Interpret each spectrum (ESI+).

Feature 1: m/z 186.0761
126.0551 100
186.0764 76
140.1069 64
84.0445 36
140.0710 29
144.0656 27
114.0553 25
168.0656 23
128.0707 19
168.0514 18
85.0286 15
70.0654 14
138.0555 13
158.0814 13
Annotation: Ion formula C8H12NO4+; adduct and structure open. (p = 1.00). Retention time: 379 s.

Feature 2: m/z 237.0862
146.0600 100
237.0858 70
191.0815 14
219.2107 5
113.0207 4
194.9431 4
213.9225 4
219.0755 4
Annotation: Ion formula C11H13N2O4+; adduct and structure open. (p = 0.99). Retention time: 379 s.
Candidates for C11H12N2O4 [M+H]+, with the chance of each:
3-(3-hydroxy-2-oxo-2,3-dihydro-1H-indol-3-yl)-alanine, NC(CC1(O)C(=O)Nc2ccccc21)C(=O)O 22%
O=C(O)C(Cc1c[nH]c2ccc(O)cc12)NO 6%
Formylkynurenine, NC(CC(=O)c1ccccc1NC=O)C(=O)O 4%
none of these 68%

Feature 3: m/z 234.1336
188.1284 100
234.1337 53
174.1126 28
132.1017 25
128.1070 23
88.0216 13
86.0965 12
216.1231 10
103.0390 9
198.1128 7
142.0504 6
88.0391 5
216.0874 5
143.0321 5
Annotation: Likely formula C10H19NO5 ([M+H]+, ion C10H20NO5+). Class: Carboxylic acids and derivatives. (p = 0.93). Retention time: 380 s.
Candidates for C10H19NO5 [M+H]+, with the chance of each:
CC(C)CC(NCC(O)CC(=O)O)C(=O)O (in silico) 16%
CC(C)CC(NCCC(O)C(=O)O)C(=O)O 11%
none of these 73%

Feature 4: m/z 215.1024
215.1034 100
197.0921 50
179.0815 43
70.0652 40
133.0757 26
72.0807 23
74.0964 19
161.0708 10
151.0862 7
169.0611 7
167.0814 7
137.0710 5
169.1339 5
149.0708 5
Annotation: Likely formula C9H14N2O4 ([M+H]+, ion C9H15N2O4+). (p = 0.95). Retention time: 380 s.
Candidates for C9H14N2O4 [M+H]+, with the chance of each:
1-(5-methylpyrazin-2-yl)butane-1,2,3,4-tetrol, Cc1cnc(C(O)C(O)C(O)CO)cn1 21%
1-(6-methylpyrazin-2-yl)butane-1,2,3,4-tetrol, Cc1cncc(C(O)C(O)C(O)CO)n1 15%
1-(5-methylpyridazin-4-yl)butane-1,2,3,4-tetrol, Cc1cnncc1C(O)C(O)C(O)CO 3%
Cc1nccnc1C(O)C(O)C(O)CO (in silico) 3%
none of these 58%

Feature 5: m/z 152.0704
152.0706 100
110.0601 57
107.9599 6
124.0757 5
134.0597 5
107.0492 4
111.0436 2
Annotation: Ion formula C8H10NO2+; adduct and structure open. (p = 1.00). Retention time: 381 s.

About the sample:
Species: Homo sapiens
Extract: lyophilized
Method: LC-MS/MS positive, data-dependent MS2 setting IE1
Treatment: vegan diet
Material: stool
Project: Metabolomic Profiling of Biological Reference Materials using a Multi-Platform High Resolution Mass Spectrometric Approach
